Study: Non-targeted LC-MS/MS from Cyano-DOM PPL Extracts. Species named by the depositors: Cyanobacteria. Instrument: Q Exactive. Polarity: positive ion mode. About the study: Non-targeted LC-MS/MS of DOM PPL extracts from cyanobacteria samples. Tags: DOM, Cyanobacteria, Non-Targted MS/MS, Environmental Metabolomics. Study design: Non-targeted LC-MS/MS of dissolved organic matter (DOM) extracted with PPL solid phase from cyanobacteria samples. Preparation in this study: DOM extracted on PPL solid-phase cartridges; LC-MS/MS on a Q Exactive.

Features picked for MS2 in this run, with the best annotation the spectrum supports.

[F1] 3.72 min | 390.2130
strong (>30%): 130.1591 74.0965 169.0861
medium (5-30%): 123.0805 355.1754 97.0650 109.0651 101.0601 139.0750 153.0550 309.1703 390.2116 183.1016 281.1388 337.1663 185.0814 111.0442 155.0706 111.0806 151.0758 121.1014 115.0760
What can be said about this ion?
Best ion formula, uncertain: C18H32NO8+. Confidence 0.57.
Peak formulas, by exact mass: 390.2116 precursor; 355.1754 C18H27O7+ (loss of H2O + NH3); 337.1663 C18H25O6+ (loss of 2 H2O + NH3); 309.1703 C17H25O5+ (loss of CH7NO3); 281.1388 C15H21O5+; 185.0814 C9H13O4+; 183.1016 C10H15O3+; 169.0861 C9H13O3+; 155.0706 C8H11O3+; 153.0550 C8H9O3+; 151.0758 C9H11O2+; 139.0750 C8H11O2+; 130.1591 C8H20N+; 123.0805 C8H11O+; 121.1014 C9H13+; 115.0760 C6H11O2+; 111.0806 C7H11O+; 111.0442 C6H7O2+; 109.0651 C7H9O+; 101.0601 C5H9O2+; 97.0650 C6H9O+; 74.0965 C4H12N+

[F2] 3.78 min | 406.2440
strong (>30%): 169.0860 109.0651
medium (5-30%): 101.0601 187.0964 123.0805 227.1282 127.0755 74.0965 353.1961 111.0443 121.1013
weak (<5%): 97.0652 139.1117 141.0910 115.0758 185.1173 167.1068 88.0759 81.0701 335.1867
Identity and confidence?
C19H36NO8+; most likely C19H32O8 as [M+NH4]+. No structure assigned. Confidence 0.99.
Peak formulas, by exact mass: 353.1961 C19H29O6+ (loss of 2 H2O + NH3); 227.1282 C12H19O4+; 187.0964 C9H15O4+; 169.0860 C9H13O3+; 139.1117 C9H15O+; 127.0755 C7H11O2+; 123.0805 C8H11O+; 121.1013 C9H13+; 111.0443 C6H7O2+; 109.0651 C7H9O+; 101.0601 C5H9O2+; 97.0652 C6H9O+

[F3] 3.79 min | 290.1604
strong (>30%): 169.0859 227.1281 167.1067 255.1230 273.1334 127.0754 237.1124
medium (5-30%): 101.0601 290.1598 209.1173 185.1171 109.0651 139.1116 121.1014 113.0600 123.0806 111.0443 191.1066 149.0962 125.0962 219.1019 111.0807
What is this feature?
Ion formula C13H24NO6+; adduct and structure open. Confidence 1.00.
Peak formulas, by exact mass: 290.1598 precursor; 273.1334 C13H21O6+ (loss of NH3); 255.1230 C13H19O5+ (loss of H2O + NH3); 237.1124 C13H17O4+ (loss of 2 H2O + NH3); 227.1281 C12H19O4+ (loss of CH5NO2); 219.1019 C13H15O3+ (loss of H9NO3); 209.1173 C12H17O3+ (loss of CH7NO3); 191.1066 C12H15O2+ (loss of CH9NO4); 185.1171 C10H17O3+; 169.0859 C9H13O3+; 167.1067 C10H15O2+; 149.0962 C10H13O+; 139.1116 C9H15O+; 127.0754 C7H11O2+; 125.0962 C8H13O+; 123.0806 C8H11O+; 121.1014 C9H13+; 113.0600 C6H9O2+; 111.0807 C7H11O+; 111.0443 C6H7O2+; 109.0651 C7H9O+; 101.0601 C5H9O2+

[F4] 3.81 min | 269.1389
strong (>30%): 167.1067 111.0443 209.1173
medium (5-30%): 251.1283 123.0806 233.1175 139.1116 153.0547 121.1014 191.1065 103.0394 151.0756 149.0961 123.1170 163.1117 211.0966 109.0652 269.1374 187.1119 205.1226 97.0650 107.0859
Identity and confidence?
Ion formula C14H21O5+; adduct and structure open. Another ion of the same compound would help confirm this. Confidence 0.98.
Peak formulas, by exact mass: 269.1374 precursor; 251.1283 C14H19O4+ (loss of H2O); 233.1175 C14H17O3+ (loss of 2 H2O); 211.0966 C11H15O4+ (loss of C3H6O); 209.1173 C12H17O3+ (loss of C2H4O2); 205.1226 C13H17O2+ (loss of CH2O2 + H2O); 191.1065 C12H15O2+ (loss of C2H6O3); 187.1119 C13H15O+ (loss of CH6O4); 167.1067 C10H15O2+; 163.1117 C11H15O+; 153.0547 C8H9O3+; 151.0756 C9H11O2+; 149.0961 C10H13O+; 139.1116 C9H15O+; 123.1170 C9H15+; 123.0806 C8H11O+; 121.1014 C9H13+; 111.0443 C6H7O2+; 109.0652 C7H9O+; 107.0859 C8H11+; 103.0394 C4H7O3+; 97.0650 C6H9O+

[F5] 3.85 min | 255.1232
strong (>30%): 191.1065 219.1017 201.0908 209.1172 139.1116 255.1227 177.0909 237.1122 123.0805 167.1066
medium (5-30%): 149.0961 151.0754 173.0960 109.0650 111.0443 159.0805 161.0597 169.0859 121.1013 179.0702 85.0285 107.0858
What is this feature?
Ion formula C13H19O5+; adduct and structure open. Confidence 1.00.
Peak formulas, by exact mass: 255.1227 precursor; 237.1122 C13H17O4+ (loss of H2O); 219.1017 C13H15O3+ (loss of 2 H2O); 209.1172 C12H17O3+ (loss of CH2O2); 201.0908 C13H13O2+ (loss of 3 H2O); 191.1065 C12H15O2+ (loss of CH2O2 + H2O); 179.0702 C10H11O3+ (loss of C3H8O2); 177.0909 C11H13O2+ (loss of C2H6O3); 173.0960 C12H13O+ (loss of CH6O4); 169.0859 C9H13O3+ (loss of C4H6O2); 167.1066 C10H15O2+ (loss of C3H4O3); 161.0597 C10H9O2+ (loss of C3H10O3); 159.0805 C11H11O+ (loss of C2H8O4); 151.0754 C9H11O2+; 149.0961 C10H13O+; 139.1116 C9H15O+; 123.0805 C8H11O+; 121.1013 C9H13+; 111.0443 C6H7O2+; 109.0650 C7H9O+; 107.0858 C8H11+; 85.0285 C4H5O2+

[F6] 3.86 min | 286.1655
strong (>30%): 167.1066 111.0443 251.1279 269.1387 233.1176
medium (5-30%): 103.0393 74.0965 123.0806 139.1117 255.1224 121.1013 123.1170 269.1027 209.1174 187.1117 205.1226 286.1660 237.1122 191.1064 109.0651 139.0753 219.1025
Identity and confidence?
Ion formula C14H24NO5+; adduct and structure open. Confidence 1.00.
Peak formulas, by exact mass: 286.1660 precursor; 269.1387 C14H21O5+ (loss of NH3); 255.1224 C13H19O5+ (loss of CH5N); 251.1279 C14H19O4+ (loss of H2O + NH3); 237.1122 C13H17O4+ (loss of CH7NO); 233.1176 C14H17O3+ (loss of 2 H2O + NH3); 219.1025 C13H15O3+ (loss of CH9NO2); 209.1174 C12H17O3+ (loss of C2H7NO2); 205.1226 C13H17O2+ (loss of CH7NO3); 191.1064 C12H15O2+ (loss of C2H9NO3); 187.1117 C13H15O+ (loss of CH9NO4); 167.1066 C10H15O2+; 139.1117 C9H15O+; 139.0753 C8H11O2+; 123.1170 C9H15+; 123.0806 C8H11O+; 121.1013 C9H13+; 111.0443 C6H7O2+; 109.0651 C7H9O+; 103.0393 C4H7O3+

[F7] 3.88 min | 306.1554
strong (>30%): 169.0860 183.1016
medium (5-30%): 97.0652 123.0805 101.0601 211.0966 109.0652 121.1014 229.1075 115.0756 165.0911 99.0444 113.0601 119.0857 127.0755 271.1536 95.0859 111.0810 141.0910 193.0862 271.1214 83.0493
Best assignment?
C13H24NO7+; most likely C13H20O7 as [M+NH4]+. No structure assigned. Confidence 0.98.
Peak formulas, by exact mass: 229.1075 C11H17O5+ (loss of C2H7NO2); 211.0966 C11H15O4+ (loss of C2H9NO3); 193.0862 C11H13O3+; 183.1016 C10H15O3+; 169.0860 C9H13O3+; 165.0911 C10H13O2+; 141.0910 C8H13O2+; 127.0755 C7H11O2+; 123.0805 C8H11O+; 121.1014 C9H13+; 119.0857 C9H11+; 115.0756 C6H11O2+; 113.0601 C6H9O2+; 111.0810 C7H11O+; 109.0652 C7H9O+; 101.0601 C5H9O2+; 99.0444 C5H7O2+; 97.0652 C6H9O+; 95.0859 C7H11+; 83.0493 C5H7O+

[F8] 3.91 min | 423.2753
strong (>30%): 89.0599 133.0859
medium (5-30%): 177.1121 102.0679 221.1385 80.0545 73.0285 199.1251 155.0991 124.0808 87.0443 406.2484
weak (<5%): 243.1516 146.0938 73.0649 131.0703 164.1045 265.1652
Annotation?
No annotation.

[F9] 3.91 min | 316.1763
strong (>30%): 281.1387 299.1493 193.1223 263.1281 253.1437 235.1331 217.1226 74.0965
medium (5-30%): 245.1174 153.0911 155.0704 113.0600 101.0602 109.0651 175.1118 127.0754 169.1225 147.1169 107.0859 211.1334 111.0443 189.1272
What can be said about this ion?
Ion formula C15H26NO6+; adduct and structure open. Confidence 1.00.
Peak formulas, by exact mass: 299.1493 C15H23O6+ (loss of NH3); 281.1387 C15H21O5+ (loss of H2O + NH3); 263.1281 C15H19O4+ (loss of 2 H2O + NH3); 253.1437 C14H21O4+ (loss of CH5NO2); 245.1174 C15H17O3+ (loss of H9NO3); 235.1331 C14H19O3+ (loss of CH7NO3); 217.1226 C14H17O2+ (loss of CH9NO4); 211.1334 C12H19O3+; 193.1223 C12H17O2+; 189.1272 C13H17O+; 175.1118 C12H15O+; 169.1225 C10H17O2+; 155.0704 C8H11O3+; 153.0911 C9H13O2+; 147.1169 C11H15+; 127.0754 C7H11O2+; 113.0600 C6H9O2+; 111.0443 C6H7O2+; 109.0651 C7H9O+; 107.0859 C8H11+; 101.0602 C5H9O2+

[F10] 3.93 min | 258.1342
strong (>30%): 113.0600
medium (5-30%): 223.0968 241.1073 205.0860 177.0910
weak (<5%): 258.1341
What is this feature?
Ion formula C12H20NO5+; adduct and structure open. Confidence 1.00.
Peak formulas, by exact mass: 258.1341 precursor; 241.1073 C12H17O5+ (loss of NH3); 223.0968 C12H15O4+ (loss of H2O + NH3); 205.0860 C12H13O3+ (loss of 2 H2O + NH3); 177.0910 C11H13O2+ (loss of CH7NO3); 113.0600 C6H9O2+

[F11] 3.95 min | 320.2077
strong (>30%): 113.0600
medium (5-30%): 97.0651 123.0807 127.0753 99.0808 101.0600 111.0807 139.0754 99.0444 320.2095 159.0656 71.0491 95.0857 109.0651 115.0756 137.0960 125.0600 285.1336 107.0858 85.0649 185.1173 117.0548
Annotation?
C15H30NO6+; most likely C15H26O6 as [M+NH4]+. No structure assigned. Confidence 0.95.
Ranked candidates for C15H26O6 [M+NH4]+: CC1(C)OCC(C2OC(C)(C)OC2C2COC(C)(C)O2)O1 (21%); something else (79%)
Peak formulas, by exact mass: 320.2095 precursor; 185.1173 C10H17O3+; 159.0656 C7H11O4+; 139.0754 C8H11O2+; 137.0960 C9H13O+; 127.0753 C7H11O2+; 125.0600 C7H9O2+; 123.0807 C8H11O+; 117.0548 C5H9O3+; 115.0756 C6H11O2+; 113.0600 C6H9O2+; 111.0807 C7H11O+; 109.0651 C7H9O+; 107.0858 C8H11+; 101.0600 C5H9O2+; 99.0808 C6H11O+; 99.0444 C5H7O2+; 97.0651 C6H9O+; 95.0857 C7H11+; 85.0649 C5H9O+; 71.0491 C4H7O+

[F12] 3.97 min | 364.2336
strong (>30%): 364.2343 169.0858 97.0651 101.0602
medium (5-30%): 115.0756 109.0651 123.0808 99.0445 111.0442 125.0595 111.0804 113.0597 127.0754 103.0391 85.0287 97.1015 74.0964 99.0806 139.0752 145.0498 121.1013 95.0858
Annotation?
Ion formula C17H34NO7+; adduct and structure open. Confidence 0.96.
Peak formulas, by exact mass: 364.2343 precursor; 169.0858 C9H13O3+; 145.0498 C6H9O4+; 139.0752 C8H11O2+; 127.0754 C7H11O2+; 125.0595 C7H9O2+; 123.0808 C8H11O+; 121.1013 C9H13+; 115.0756 C6H11O2+; 113.0597 C6H9O2+; 111.0804 C7H11O+; 111.0442 C6H7O2+; 109.0651 C7H9O+; 103.0391 C4H7O3+; 101.0602 C5H9O2+; 99.0806 C6H11O+; 99.0445 C5H7O2+; 97.1015 C7H13+; 97.0651 C6H9O+; 95.0858 C7H11+; 85.0287 C4H5O2+

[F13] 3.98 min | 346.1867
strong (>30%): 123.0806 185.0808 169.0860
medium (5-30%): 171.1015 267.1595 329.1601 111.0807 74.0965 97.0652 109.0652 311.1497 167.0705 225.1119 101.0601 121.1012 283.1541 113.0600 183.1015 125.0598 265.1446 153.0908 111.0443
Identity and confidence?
Ion formula C16H28NO7+; adduct and structure open. Confidence 0.99.
Peak formulas, by exact mass: 329.1601 C16H25O7+ (loss of NH3); 311.1497 C16H23O6+ (loss of H2O + NH3); 283.1541 C15H23O5+ (loss of CH5NO2); 267.1595 C15H23O4+ (loss of CH5NO3); 265.1446 C15H21O4+ (loss of CH7NO3); 225.1119 C12H17O4+; 185.0808 C9H13O4+; 183.1015 C10H15O3+; 171.1015 C9H15O3+; 169.0860 C9H13O3+; 167.0705 C9H11O3+; 153.0908 C9H13O2+; 125.0598 C7H9O2+; 123.0806 C8H11O+; 121.1012 C9H13+; 113.0600 C6H9O2+; 111.0807 C7H11O+; 111.0443 C6H7O2+; 109.0652 C7H9O+; 101.0601 C5H9O2+; 97.0652 C6H9O+

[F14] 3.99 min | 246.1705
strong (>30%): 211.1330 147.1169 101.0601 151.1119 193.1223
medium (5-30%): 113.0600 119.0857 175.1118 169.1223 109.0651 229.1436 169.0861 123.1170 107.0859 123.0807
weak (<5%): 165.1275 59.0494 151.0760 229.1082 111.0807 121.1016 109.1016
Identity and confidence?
Ion formula C12H24NO4+; adduct and structure open. Confidence 1.00.
Peak formulas, by exact mass: 229.1436 C12H21O4+ (loss of NH3); 211.1330 C12H19O3+ (loss of H2O + NH3); 193.1223 C12H17O2+ (loss of 2 H2O + NH3); 175.1118 C12H15O+ (loss of H9NO3); 169.1223 C10H17O2+ (loss of C2H7NO2); 169.0861 C9H13O3+ (loss of C3H11NO); 165.1275 C11H17O+ (loss of CH7NO3); 151.1119 C10H15O+ (loss of C2H9NO3); 151.0760 C9H11O2+ (loss of C3H13NO2); 147.1169 C11H15+ (loss of CH9NO4); 123.1170 C9H15+; 123.0807 C8H11O+; 119.0857 C9H11+; 113.0600 C6H9O2+; 109.0651 C7H9O+; 107.0859 C8H11+; 101.0601 C5H9O2+; 59.0494 C3H7O+

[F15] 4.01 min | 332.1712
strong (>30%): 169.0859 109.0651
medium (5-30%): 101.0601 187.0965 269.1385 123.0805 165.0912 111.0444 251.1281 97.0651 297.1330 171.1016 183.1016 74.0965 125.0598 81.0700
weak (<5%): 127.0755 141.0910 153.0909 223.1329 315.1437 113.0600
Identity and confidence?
Ion formula C15H26NO7+; adduct and structure open. Confidence 1.00.
Peak formulas, by exact mass: 297.1330 C15H21O6+ (loss of H2O + NH3); 269.1385 C14H21O5+ (loss of CH5NO2); 251.1281 C14H19O4+ (loss of CH7NO3); 187.0965 C9H15O4+; 183.1016 C10H15O3+; 171.1016 C9H15O3+; 169.0859 C9H13O3+; 165.0912 C10H13O2+; 153.0909 C9H13O2+; 141.0910 C8H13O2+; 127.0755 C7H11O2+; 125.0598 C7H9O2+; 123.0805 C8H11O+; 111.0444 C6H7O2+; 109.0651 C7H9O+; 101.0601 C5H9O2+; 97.0651 C6H9O+; 81.0700 C6H9+

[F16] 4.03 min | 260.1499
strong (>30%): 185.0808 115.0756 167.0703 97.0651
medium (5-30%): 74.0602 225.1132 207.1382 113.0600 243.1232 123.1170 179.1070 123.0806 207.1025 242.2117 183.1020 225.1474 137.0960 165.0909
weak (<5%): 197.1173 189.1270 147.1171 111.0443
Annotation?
Ion formula C12H22NO5+; adduct and structure open. Confidence 0.99.
Peak formulas, by exact mass: 243.1232 C12H19O5+ (loss of NH3); 225.1132 C12H17O4+ (loss of H2O + NH3); 207.1025 C12H15O3+ (loss of 2 H2O + NH3); 197.1173 C11H17O3+ (loss of CH5NO2); 185.0808 C9H13O4+ (loss of C3H9NO); 183.1020 C10H15O3+ (loss of C2H7NO2); 179.1070 C11H15O2+ (loss of CH7NO3); 167.0703 C9H11O3+ (loss of C3H11NO2); 165.0909 C10H13O2+ (loss of C2H9NO3); 137.0960 C9H13O+; 123.1170 C9H15+; 123.0806 C8H11O+; 115.0756 C6H11O2+; 113.0600 C6H9O2+; 97.0651 C6H9O+

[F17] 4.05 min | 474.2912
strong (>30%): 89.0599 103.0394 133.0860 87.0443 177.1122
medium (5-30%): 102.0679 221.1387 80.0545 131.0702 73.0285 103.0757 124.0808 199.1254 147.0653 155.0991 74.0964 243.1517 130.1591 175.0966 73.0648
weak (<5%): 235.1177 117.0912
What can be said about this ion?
C20H44NO11+; most likely C20H40O11 as [M+NH4]+. No structure assigned. Confidence 0.95.
Ranked candidates for C20H40O11 [M+NH4]+: CCOC(=O)COCCOCCOCCOCCOCCOCCOCCOCCO (in silico) (19%); something else (81%)
Peak formulas, by exact mass: 235.1177 C10H19O6+; 221.1387 C10H21O5+; 177.1122 C8H17O4+; 175.0966 C8H15O4+; 147.0653 C6H11O4+; 131.0702 C6H11O3+; 117.0912 C6H13O2+; 103.0757 C5H11O2+; 103.0394 C4H7O3+; 89.0599 C4H9O2+; 87.0443 C4H7O2+; 73.0648 C4H9O+; 73.0285 C3H5O2+

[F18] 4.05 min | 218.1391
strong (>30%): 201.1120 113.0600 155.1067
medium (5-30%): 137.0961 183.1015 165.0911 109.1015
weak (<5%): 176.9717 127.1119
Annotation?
Ion formula C10H20NO4+; adduct and structure open. Confidence 1.00.
Peak formulas, by exact mass: 201.1120 C10H17O4+ (loss of NH3); 183.1015 C10H15O3+ (loss of H2O + NH3); 165.0911 C10H13O2+ (loss of 2 H2O + NH3); 155.1067 C9H15O2+ (loss of CH5NO2); 137.0961 C9H13O+ (loss of CH7NO3); 113.0600 C6H9O2+; 109.1015 C8H13+

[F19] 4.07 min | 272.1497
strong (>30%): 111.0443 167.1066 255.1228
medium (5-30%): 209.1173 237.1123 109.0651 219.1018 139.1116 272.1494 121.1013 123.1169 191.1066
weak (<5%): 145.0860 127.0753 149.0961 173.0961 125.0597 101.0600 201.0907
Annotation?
C13H22NO5+; most likely C13H18O5 as [M+NH4]+. No structure assigned. Confidence 0.98.
Peak formulas, by exact mass: 272.1494 precursor; 255.1228 C13H19O5+ (loss of NH3); 237.1123 C13H17O4+ (loss of H2O + NH3); 219.1018 C13H15O3+ (loss of 2 H2O + NH3); 209.1173 C12H17O3+ (loss of CH5NO2); 191.1066 C12H15O2+ (loss of CH7NO3); 173.0961 C12H13O+ (loss of CH9NO4); 167.1066 C10H15O2+; 149.0961 C10H13O+; 145.0860 C7H13O3+; 139.1116 C9H15O+; 127.0753 C7H11O2+; 125.0597 C7H9O2+; 123.1169 C9H15+; 121.1013 C9H13+; 111.0443 C6H7O2+; 109.0651 C7H9O+

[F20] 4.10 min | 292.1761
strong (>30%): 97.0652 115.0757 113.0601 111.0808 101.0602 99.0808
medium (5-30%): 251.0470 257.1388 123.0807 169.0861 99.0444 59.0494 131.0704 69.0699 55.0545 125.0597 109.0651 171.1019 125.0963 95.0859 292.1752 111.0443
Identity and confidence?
C13H26NO6+; most likely C13H22O6 as [M+NH4]+. No structure assigned. Confidence 0.94.
Peak formulas, by exact mass: 292.1752 precursor; 257.1388 C13H21O5+ (loss of H2O + NH3); 171.1019 C9H15O3+; 131.0704 C6H11O3+; 125.0963 C8H13O+; 125.0597 C7H9O2+; 123.0807 C8H11O+; 115.0757 C6H11O2+; 113.0601 C6H9O2+; 111.0808 C7H11O+; 111.0443 C6H7O2+; 109.0651 C7H9O+; 101.0602 C5H9O2+; 99.0808 C6H11O+; 99.0444 C5H7O2+; 97.0652 C6H9O+; 95.0859 C7H11+; 69.0699 C5H9+; 59.0494 C3H7O+; 55.0545 C4H7+

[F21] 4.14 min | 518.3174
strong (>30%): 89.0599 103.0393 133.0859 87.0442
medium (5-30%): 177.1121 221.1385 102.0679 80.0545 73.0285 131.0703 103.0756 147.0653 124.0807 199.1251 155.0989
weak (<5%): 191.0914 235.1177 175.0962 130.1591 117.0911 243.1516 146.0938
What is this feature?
C22H48NO12+; most likely C22H44O12 as [M+NH4]+. No structure assigned. Class: Carboxylic acids and derivatives. Confidence 0.91.
Ranked candidates for C22H44O12 [M+NH4]+: CCOC(=O)COCCOCCOCCOCCOCCOCCOCCOCCOCCO (in silico) (20%); COC(=O)CCOCCOCCOCCOCCOCCOCCOCCOCCOCCO (3%); something else (77%)
Peak formulas, by exact mass: 235.1177 C10H19O6+; 221.1385 C10H21O5+; 191.0914 C8H15O5+; 177.1121 C8H17O4+; 175.0962 C8H15O4+; 147.0653 C6H11O4+; 131.0703 C6H11O3+; 117.0911 C6H13O2+; 103.0756 C5H11O2+; 103.0393 C4H7O3+; 89.0599 C4H9O2+; 87.0442 C4H7O2+; 73.0285 C3H5O2+

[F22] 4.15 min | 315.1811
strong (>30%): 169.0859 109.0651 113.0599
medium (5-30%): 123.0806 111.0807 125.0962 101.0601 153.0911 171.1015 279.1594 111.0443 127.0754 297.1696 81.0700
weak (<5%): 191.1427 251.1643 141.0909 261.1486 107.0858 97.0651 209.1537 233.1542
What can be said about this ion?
Ion formula C16H27O6+; adduct and structure open. Confidence 0.91.
Peak formulas, by exact mass: 297.1696 C16H25O5+ (loss of H2O); 279.1594 C16H23O4+ (loss of 2 H2O); 261.1486 C16H21O3+ (loss of 3 H2O); 251.1643 C15H23O3+ (loss of CH2O2 + H2O); 191.1427 C13H19O+; 171.1015 C9H15O3+; 169.0859 C9H13O3+; 153.0911 C9H13O2+; 141.0909 C8H13O2+; 127.0754 C7H11O2+; 125.0962 C8H13O+; 123.0806 C8H11O+; 113.0599 C6H9O2+; 111.0807 C7H11O+; 111.0443 C6H7O2+; 109.0651 C7H9O+; 101.0601 C5H9O2+; 81.0700 C6H9+

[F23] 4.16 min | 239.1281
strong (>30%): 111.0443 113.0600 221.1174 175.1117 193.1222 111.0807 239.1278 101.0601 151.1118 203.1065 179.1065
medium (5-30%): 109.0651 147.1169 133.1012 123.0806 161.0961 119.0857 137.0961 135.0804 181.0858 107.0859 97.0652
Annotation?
Ion formula C13H19O4+; adduct and structure open. Confidence 1.00.
Peak formulas, by exact mass: 239.1278 precursor; 221.1174 C13H17O3+ (loss of H2O); 203.1065 C13H15O2+ (loss of 2 H2O); 193.1222 C12H17O2+ (loss of CH2O2); 181.0858 C10H13O3+ (loss of C3H6O); 179.1065 C11H15O2+ (loss of C2H4O2); 175.1117 C12H15O+ (loss of CH2O2 + H2O); 161.0961 C11H13O+ (loss of C2H6O3); 151.1118 C10H15O+ (loss of C3H4O3); 147.1169 C11H15+ (loss of C2H4O4); 137.0961 C9H13O+; 135.0804 C9H11O+; 123.0806 C8H11O+; 119.0857 C9H11+; 113.0600 C6H9O2+; 111.0807 C7H11O+; 111.0443 C6H7O2+; 109.0651 C7H9O+; 107.0859 C8H11+; 101.0601 C5H9O2+; 97.0652 C6H9O+

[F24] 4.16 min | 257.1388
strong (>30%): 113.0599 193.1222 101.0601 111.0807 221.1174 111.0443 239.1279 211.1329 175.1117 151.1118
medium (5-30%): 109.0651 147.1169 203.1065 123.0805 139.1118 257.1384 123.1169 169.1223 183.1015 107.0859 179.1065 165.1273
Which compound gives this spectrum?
Ion formula C13H21O5+; adduct and structure open. Confidence 0.99.
Peak formulas, by exact mass: 257.1384 precursor; 239.1279 C13H19O4+ (loss of H2O); 221.1174 C13H17O3+ (loss of 2 H2O); 211.1329 C12H19O3+ (loss of CH2O2); 203.1065 C13H15O2+ (loss of 3 H2O); 193.1222 C12H17O2+ (loss of CH2O2 + H2O); 183.1015 C10H15O3+ (loss of C3H6O2); 179.1065 C11H15O2+ (loss of C2H6O3); 175.1117 C12H15O+ (loss of CH6O4); 169.1223 C10H17O2+ (loss of C3H4O3); 165.1273 C11H17O+ (loss of C2H4O4); 151.1118 C10H15O+; 147.1169 C11H15+; 139.1118 C9H15O+; 123.1169 C9H15+; 123.0805 C8H11O+; 113.0599 C6H9O2+; 111.0807 C7H11O+; 111.0443 C6H7O2+; 109.0651 C7H9O+; 107.0859 C8H11+; 101.0601 C5H9O2+

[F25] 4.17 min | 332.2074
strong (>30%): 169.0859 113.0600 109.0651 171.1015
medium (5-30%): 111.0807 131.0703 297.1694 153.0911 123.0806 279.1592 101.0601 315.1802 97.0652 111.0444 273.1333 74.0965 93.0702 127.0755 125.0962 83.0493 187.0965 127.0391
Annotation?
Ion formula C16H30NO6+; adduct and structure open. Confidence 0.98.
Peak formulas, by exact mass: 315.1802 C16H27O6+ (loss of NH3); 297.1694 C16H25O5+ (loss of H2O + NH3); 279.1592 C16H23O4+ (loss of 2 H2O + NH3); 273.1333 C13H21O6+ (loss of C3H9N); 187.0965 C9H15O4+; 171.1015 C9H15O3+; 169.0859 C9H13O3+; 153.0911 C9H13O2+; 131.0703 C6H11O3+; 127.0755 C7H11O2+; 127.0391 C6H7O3+; 125.0962 C8H13O+; 123.0806 C8H11O+; 113.0600 C6H9O2+; 111.0807 C7H11O+; 111.0444 C6H7O2+; 109.0651 C7H9O+; 101.0601 C5H9O2+; 97.0652 C6H9O+; 93.0702 C7H9+; 83.0493 C5H7O+
